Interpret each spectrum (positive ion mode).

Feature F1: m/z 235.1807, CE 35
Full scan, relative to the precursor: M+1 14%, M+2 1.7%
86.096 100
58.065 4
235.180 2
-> Ion C14H23N2O+, likely [M+H]+ of C14H22N2O; structure open. Estimated probability 0.99. Observed at 0.3 min.
Assigned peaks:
  235.180 C14H23N2O+ (precursor)
  86.096 C5H12N+

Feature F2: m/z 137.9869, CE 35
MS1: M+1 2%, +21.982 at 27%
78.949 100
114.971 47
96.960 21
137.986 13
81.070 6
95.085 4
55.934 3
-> Unknown. Observed at 0.5 min.

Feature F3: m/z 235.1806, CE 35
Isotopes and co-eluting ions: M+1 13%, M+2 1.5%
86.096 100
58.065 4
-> Ion C14H23N2O+, likely [M+H]+ of C14H22N2O; structure open. Estimated probability 0.99. Observed at 0.7 min.
Assigned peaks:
  86.096 C5H12N+
  58.065 C3H8N+

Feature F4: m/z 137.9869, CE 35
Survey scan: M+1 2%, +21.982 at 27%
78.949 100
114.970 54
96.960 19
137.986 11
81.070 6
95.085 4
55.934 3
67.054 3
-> Unassigned. Observed at 0.7 min.

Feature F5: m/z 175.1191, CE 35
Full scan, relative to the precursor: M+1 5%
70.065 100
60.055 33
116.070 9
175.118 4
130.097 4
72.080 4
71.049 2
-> Level 2: Arginine | C6H14N4O2 | [M+H]+ | N=C(N)NCCCC(N)C(=O)O. Observed at 1.0 min.
Assigned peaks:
  175.118 C6H15N4O2+ (precursor)
  130.097 C5H12N3O+ (loss of CH3NO)
  116.070 C5H10NO2+ from *CCCC(N)C(=O)O
  72.080 C4H10N+
  71.049 C4H7O+
  70.065 C4H8N+

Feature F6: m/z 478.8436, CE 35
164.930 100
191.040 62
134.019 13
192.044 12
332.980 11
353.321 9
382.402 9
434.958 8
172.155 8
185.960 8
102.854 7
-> No confident match or formula. Observed at 1.0 min.

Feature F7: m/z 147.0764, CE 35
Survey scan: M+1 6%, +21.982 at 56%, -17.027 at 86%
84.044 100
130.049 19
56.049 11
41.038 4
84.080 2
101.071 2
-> Glutamine, C5H10N2O3, [M+H]+, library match (level 2). SMILES NC(CCC(=N)O)C(=O)O. (Organic acids and derivatives > Carboxylic acids and derivatives). Observed at 1.0 min.
Assigned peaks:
  130.049 C5H8NO3+ (loss of NH3)
  101.071 C4H9N2O+ (loss of CH2O2)
  84.044 C4H6NO+ (loss of CH5NO2)
  56.049 C3H6N+ (loss of C2H5NO3)

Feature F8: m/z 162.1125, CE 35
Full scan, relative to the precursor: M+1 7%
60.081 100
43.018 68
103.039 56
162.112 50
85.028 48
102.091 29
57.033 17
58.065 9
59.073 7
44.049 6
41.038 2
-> Ion formula C7H16NO3+; adduct and structure open. Class: Organonitrogen compounds. Estimated probability 1.00. Observed at 1.1 min.
Assigned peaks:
  162.112 C7H16NO3+ (precursor)
  103.039 C4H7O3+ (loss of C3H9N)
  102.091 C5H12NO+ (loss of C2H4O2)
  85.028 C4H5O2+ (loss of C3H11NO)
  60.081 C3H10N+
  58.065 C3H8N+
  57.033 C3H5O+
  44.049 C2H6N+
  43.018 C2H3O+

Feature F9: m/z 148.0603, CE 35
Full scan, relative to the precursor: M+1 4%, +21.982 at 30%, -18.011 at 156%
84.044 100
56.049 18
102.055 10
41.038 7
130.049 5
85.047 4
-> C5H9NO4, seen as [M+H]+. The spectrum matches glutamic acid, NC(CCC(=O)O)C(=O)O (MSI level 2). (Organic acids and derivatives > Carboxylic acids and derivatives). Observed at 1.1 min.
Assigned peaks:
  102.055 C4H8NO2+ (loss of CH2O2)
  84.044 C4H6NO+ (loss of CH2O2 + H2O)
  56.049 C3H6N+ (loss of C2H4O4)
  41.038 C3H5+

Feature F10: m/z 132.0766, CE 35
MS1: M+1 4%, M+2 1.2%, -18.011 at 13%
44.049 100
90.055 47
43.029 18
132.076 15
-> Level 2: Creatine | C4H9N3O2 | [M+H]+ | CN(CC(=O)O)C(=N)N. Class: Carboxylic acids and derivatives. Observed at 1.1 min.
Assigned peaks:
  132.076 C4H10N3O2+ (precursor)
  90.055 C3H8NO2+ (loss of CH2N2)
  44.049 C2H6N+ (loss of C2H4N2O2)

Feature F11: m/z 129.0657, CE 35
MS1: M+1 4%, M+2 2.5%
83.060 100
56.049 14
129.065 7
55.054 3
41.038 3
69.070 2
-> Ion formula C5H9N2O2+; adduct and structure open. Class: Carboxylic acids and derivatives. Estimated probability 0.94. Observed at 1.1 min.
Assigned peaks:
  129.065 C5H9N2O2+ (precursor)
  83.060 C4H7N2+ (loss of CH2O2)
  56.049 C3H6N+ (loss of C2H3NO2)

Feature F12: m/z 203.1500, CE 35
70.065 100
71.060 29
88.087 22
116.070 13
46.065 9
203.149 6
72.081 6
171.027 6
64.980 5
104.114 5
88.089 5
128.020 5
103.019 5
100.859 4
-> Ion C8H19N4O2+, likely [M+H]+ of C8H18N4O2; structure open. Class: Carboxylic acids and derivatives. Estimated probability 0.96. Observed at 1.1 min.
Assigned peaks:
  203.149 C8H19N4O2+ (precursor)
  116.070 C5H10NO2+ (loss of C3H9N3)
  88.087 C3H10N3+
  72.081 C4H10N+
  71.060 C3H7N2+
  70.065 C4H8N+
  46.065 C2H8N+

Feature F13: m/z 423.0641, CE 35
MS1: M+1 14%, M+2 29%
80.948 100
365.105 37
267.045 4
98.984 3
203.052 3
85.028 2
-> No confident match or formula. Observed at 1.1 min.

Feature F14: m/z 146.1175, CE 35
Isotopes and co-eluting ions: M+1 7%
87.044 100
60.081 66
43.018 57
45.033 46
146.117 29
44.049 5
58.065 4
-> Ion C7H16NO2+, likely [M]+ of C7H16NO2; structure open. Estimated probability 0.90. Observed at 1.1 min.
Candidates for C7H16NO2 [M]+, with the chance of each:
  Deoxycarnitine, C[N+](C)(C)CCCC(=O)O, p=31%
  Acetylcholine, CC(=O)OCC[N+](C)(C)C, p=10%
  something else, p=59%
Assigned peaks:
  146.117 C7H16NO2+ (precursor)
  87.044 C4H7O2+ (loss of C3H9N)
  60.081 C3H10N+ (loss of C4H6O2)
  58.065 C3H8N+ (loss of C4H8O2)
  45.033 C2H5O+
  44.049 C2H6N+
  43.018 C2H3O+

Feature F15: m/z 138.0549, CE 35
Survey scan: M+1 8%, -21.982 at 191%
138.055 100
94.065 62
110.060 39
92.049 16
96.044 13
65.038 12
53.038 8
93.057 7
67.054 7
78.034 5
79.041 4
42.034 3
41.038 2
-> Ion formula C7H8NO2+; adduct and structure open. Class: Pyridines and derivatives. Estimated probability 1.00. Observed at 1.1 min.
Assigned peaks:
  138.055 C7H8NO2+ (precursor)
  110.060 C6H8NO+ (loss of CO)
  96.044 C5H6NO+ (loss of C2H2O)
  94.065 C6H8N+ (loss of CO2)
  93.057 C6H7N+•
  92.049 C6H6N+ (loss of CH2O2)
  78.034 C5H4N+ (loss of C2H4O2)
  67.054 C5H7+ (loss of C2HNO2)
  65.038 C5H5+ (loss of C2H3NO2)
  53.038 C4H5+ (loss of C3H3NO2)
  42.034 C2H4N+ (loss of C5H4O2)

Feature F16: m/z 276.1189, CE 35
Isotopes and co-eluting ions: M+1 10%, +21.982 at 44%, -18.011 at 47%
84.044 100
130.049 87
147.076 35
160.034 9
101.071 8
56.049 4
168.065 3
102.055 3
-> Ion formula C10H18N3O6+; adduct and structure open. Class: Carboxylic acids and derivatives. Estimated probability 1.00. Observed at 1.2 min.
Assigned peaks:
  160.034 C4H6N3O4+
  147.076 C5H11N2O3+
  130.049 C5H8NO3+
  101.071 C4H9N2O+
  84.044 C4H6NO+

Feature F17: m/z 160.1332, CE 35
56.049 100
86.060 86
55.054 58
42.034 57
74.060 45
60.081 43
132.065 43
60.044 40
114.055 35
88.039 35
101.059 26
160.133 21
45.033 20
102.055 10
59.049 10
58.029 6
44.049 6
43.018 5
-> Ion formula C8H18NO2+; adduct and structure open. Estimated probability 1.00. Observed at 1.3 min.
Assigned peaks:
  160.133 C8H18NO2+ (precursor)
  102.055 C4H8NO2+ (loss of C4H10)
  101.059 C5H9O2+ (loss of C3H9N)
  88.039 C3H6NO2+ (loss of C5H12)
  86.060 C4H8NO+ (loss of C4H10O)
  74.060 C3H8NO+ (loss of C5H10O)
  60.081 C3H10N+
  60.044 C2H6NO+
  59.049 C3H7O+
  58.029 C2H4NO+
  56.049 C3H6N+
  55.054 C4H7+
  45.033 C2H5O+
  44.049 C2H6N+
  43.018 C2H3O+
  42.034 C2H4N+

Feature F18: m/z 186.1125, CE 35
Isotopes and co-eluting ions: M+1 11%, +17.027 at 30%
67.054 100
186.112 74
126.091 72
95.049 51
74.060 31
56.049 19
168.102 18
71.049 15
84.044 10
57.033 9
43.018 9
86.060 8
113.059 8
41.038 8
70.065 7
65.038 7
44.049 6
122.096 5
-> Ion formula C9H16NO3+; adduct and structure open. Estimated probability 1.00. Observed at 1.4 min.
Assigned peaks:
  186.112 C9H16NO3+ (precursor)
  168.102 C9H14NO2+ (loss of H2O)
  126.091 C7H12NO+ (loss of C2H4O2)
  122.096 C8H12N+ (loss of CH2O2 + H2O)
  113.059 C6H9O2+ (loss of C3H7NO)
  95.049 C6H7O+ (loss of C3H9NO2)
  86.060 C4H8NO+
  84.044 C4H6NO+
  74.060 C3H8NO+
  71.049 C4H7O+
  70.065 C4H8N+
  67.054 C5H7+
  65.038 C5H5+
  57.033 C3H5O+
  56.049 C3H6N+
  44.049 C2H6N+
  43.018 C2H3O+
  41.038 C3H5+

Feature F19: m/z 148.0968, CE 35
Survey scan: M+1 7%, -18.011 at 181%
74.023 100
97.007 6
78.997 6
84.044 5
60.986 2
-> Ion formula C6H14NO3+; adduct and structure open. Class: Carboxylic acids and derivatives. Estimated probability 1.00. Observed at 1.5 min.
Assigned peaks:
  84.044 C4H6NO+ (loss of C2H8O2)
  74.023 C2H4NO2+ (loss of C4H10O)

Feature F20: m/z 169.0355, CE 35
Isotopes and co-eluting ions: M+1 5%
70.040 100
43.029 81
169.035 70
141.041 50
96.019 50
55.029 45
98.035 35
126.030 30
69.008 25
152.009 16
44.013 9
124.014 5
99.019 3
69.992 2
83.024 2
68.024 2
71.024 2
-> Neutral formula C5H4N4O3 ([M+H]+); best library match Uric acid, SMILES n1c(O)nc2[nH]c(O)nc2c1O. (Imidazopyrimidines). Observed at 1.5 min.
Assigned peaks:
  169.035 C5H5N4O3+ (precursor)
  141.041 C4H5N4O2+ (loss of CO)
  126.030 C4H4N3O2+ (loss of HNCO)
  124.014 C4H2N3O2+ (loss of CH3NO)
  98.035 C3H4N3O+ (loss of C2HNO2)
  96.019 C3H2N3O+ (loss of C2H3NO2)
  69.992 C2NO2+ (loss of C3H5N3O)
  69.008 C2HN2O+
  55.029 C2H3N2+
  44.013 CH2NO+

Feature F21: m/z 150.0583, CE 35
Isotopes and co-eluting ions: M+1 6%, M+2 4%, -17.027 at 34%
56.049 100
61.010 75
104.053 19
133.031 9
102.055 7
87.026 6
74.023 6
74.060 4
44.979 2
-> Neutral formula C5H11NO2S ([M+H]+); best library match Methionine, SMILES CSCCC(N)C(=O)O. Belongs to Organic acids and derivatives > Carboxylic acids and derivatives. Observed at 1.5 min.
Assigned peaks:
  133.031 C5H9O2S+ (loss of NH3)
  104.053 C4H10NS+ (loss of CH2O2)
  102.055 C4H8NO2+ (loss of CH4S)
  87.026 C4H7S+ (loss of CH5NO2)
  74.023 C2H4NO2+ (loss of C3H8S)
  61.010 C2H5S+ (loss of C3H7NO2)
  56.049 C3H6N+ (loss of C2H6O2S)
  44.979 CHS+

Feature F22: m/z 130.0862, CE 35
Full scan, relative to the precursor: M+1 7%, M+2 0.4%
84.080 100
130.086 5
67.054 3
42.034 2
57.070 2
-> Ion formula C6H12NO2+; adduct and structure open. Class: Carboxylic acids and derivatives. May be an in-source fragment. Estimated probability 1.00. Observed at 1.5 min.
Assigned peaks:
  130.086 C6H12NO2+ (precursor)
  84.080 C5H10N+ (loss of CH2O2)

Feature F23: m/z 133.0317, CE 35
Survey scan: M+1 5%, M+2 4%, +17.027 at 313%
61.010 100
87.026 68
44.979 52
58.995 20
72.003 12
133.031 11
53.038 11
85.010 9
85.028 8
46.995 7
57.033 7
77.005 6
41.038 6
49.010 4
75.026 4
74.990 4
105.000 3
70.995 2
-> Ion formula C5H9O2S+; adduct and structure open. Estimated probability 1.00. Observed at 1.5 min.
Assigned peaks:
  133.031 C5H9O2S+ (precursor)
  87.026 C4H7S+ (loss of CH2O2)
  85.028 C4H5O2+ (loss of CH4S)
  85.010 C4H5S+ (loss of CH4O2)
  77.005 C2H5OS+ (loss of C3H4O)
  75.026 C3H7S+ (loss of C2H2O2)
  74.990 C2H3OS+ (loss of C3H6O)
  61.010 C2H5S+ (loss of C3H4O2)
  58.995 C2H3S+ (loss of C3H6O2)
  57.033 C3H5O+ (loss of C2H4OS)
  53.038 C4H5+ (loss of CH4O2S)
  49.010 CH5S+ (loss of C4H4O2)
  46.995 CH3S+ (loss of C4H6O2)
  44.979 CHS+ (loss of C4H8O2)
  41.038 C3H5+ (loss of C2H4O2S)

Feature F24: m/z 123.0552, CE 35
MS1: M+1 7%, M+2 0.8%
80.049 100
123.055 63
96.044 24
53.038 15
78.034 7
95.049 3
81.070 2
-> C6H6N2O, seen as [M+H]+. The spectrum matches Nicotinamide, NC(=O)c1cccnc1 (MSI level 2). (Organoheterocyclic compounds > Pyridines and derivatives). Observed at 1.5 min.
Assigned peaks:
  123.055 C6H7N2O+ (precursor)
  96.044 C5H6NO+ (loss of HCN)
  80.049 C5H6N+ (loss of HNCO)
  78.034 C5H4N+ (loss of CH3NO)
  53.038 C4H5+ (loss of C2H2N2O)

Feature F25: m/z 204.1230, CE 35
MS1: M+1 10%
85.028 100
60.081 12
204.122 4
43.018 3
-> Ion formula C9H18NO4+; adduct and structure open. Class: Carboxylic acids and derivatives. Estimated probability 1.00. Observed at 1.5 min.
Assigned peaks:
  204.122 C9H18NO4+ (precursor)
  85.028 C4H5O2+
  60.081 C3H10N+

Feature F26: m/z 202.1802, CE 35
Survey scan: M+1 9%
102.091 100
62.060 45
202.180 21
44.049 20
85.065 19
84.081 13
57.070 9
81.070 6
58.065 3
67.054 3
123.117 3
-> Putatively 4-Hydroxy-1-(2-hydroxyethyl)-2,2,6,6-tetramethylpiperidine (C11H23NO2, [M+H]+): C(O)CN1C(C)(C)CC(O)CC1(C)C No standard was run, so an isomer is possible. Observed at 1.6 min.
Assigned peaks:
  202.180 C11H24NO2+ (precursor)
  123.117 C9H15+ (loss of C2H9NO2)
  102.091 C5H12NO+
  85.065 C5H9O+
  84.081 C5H10N+ tetrahydropyridinium (piperidine type)
  81.070 C6H9+
  67.054 C5H7+
  62.060 C2H8NO+
  58.065 C3H8N+
  57.070 C4H9+
  44.049 C2H6N+

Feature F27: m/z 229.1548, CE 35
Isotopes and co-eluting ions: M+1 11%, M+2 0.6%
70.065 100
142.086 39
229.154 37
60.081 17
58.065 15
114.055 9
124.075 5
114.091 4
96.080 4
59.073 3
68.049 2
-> Ion formula C11H21N2O3+; adduct and structure open. Class: Carboxylic acids and derivatives. Estimated probability 0.99. Observed at 1.6 min.
Candidates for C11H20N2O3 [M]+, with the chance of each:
  Tmap, CC(C(=O)N1CCCC1C(=O)[O-])[N+](C)(C)C, p=30%
  something else, p=70%
Assigned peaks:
  229.154 C11H21N2O3+ (precursor)
  142.086 C7H12NO2+ (loss of C4H9NO)
  124.075 C7H10NO+
  114.091 C6H12NO+
  114.055 C5H8NO2+
  70.065 C4H8N+
  60.081 C3H10N+
  58.065 C3H8N+

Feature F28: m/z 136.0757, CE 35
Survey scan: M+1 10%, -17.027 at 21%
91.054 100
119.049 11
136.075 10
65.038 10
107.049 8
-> Ion formula C8H10NO+; adduct and structure open. Class: Phenols. May be an in-source fragment. Estimated probability 1.00. Observed at 1.6 min.
Assigned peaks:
  136.075 C8H10NO+ (precursor)
  119.049 C8H7O+ (loss of NH3)
  107.049 C7H7O+ (loss of CH3N)
  91.054 C7H7+ (loss of CH3NO)
  65.038 C5H5+ (loss of C3H5NO)

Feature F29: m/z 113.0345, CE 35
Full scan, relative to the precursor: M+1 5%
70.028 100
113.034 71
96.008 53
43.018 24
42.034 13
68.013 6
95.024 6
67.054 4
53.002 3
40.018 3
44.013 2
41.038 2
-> Neutral formula C4H4N2O2 ([M+H]+); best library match Uracil, SMILES O=c1cc[nH]c(=O)[nH]1. Belongs to Organoheterocyclic compounds / Diazines. Observed at 1.7 min.
Assigned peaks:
  113.034 C4H5N2O2+ (precursor)
  96.008 C4H2NO2+ (loss of NH3)
  95.024 C4H3N2O+ (loss of H2O)
  70.028 C3H4NO+ (loss of HNCO)
  68.013 C3H2NO+ (loss of CH3NO)
  53.002 C3HO+ (loss of CH4N2O)
  43.018 C2H3O+ (loss of C2H2N2O)
  42.034 C2H4N+ (loss of C2HNO2)
  40.018 C2H2N+ (loss of C2H3NO2)

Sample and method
Species: Homo sapiens
Instrument: Thermo Orbitrap Fusion Lumos Tribrid
Run details: time: day 28 after CAR T infusion; clinical group: leukemia, short-term responder to CD19 CAR T therapy; method: reversed-phase positive; treatment: CD19 CAR T cell therapy; material: bone marrow serum; sample source: Bone marrow serum
Study: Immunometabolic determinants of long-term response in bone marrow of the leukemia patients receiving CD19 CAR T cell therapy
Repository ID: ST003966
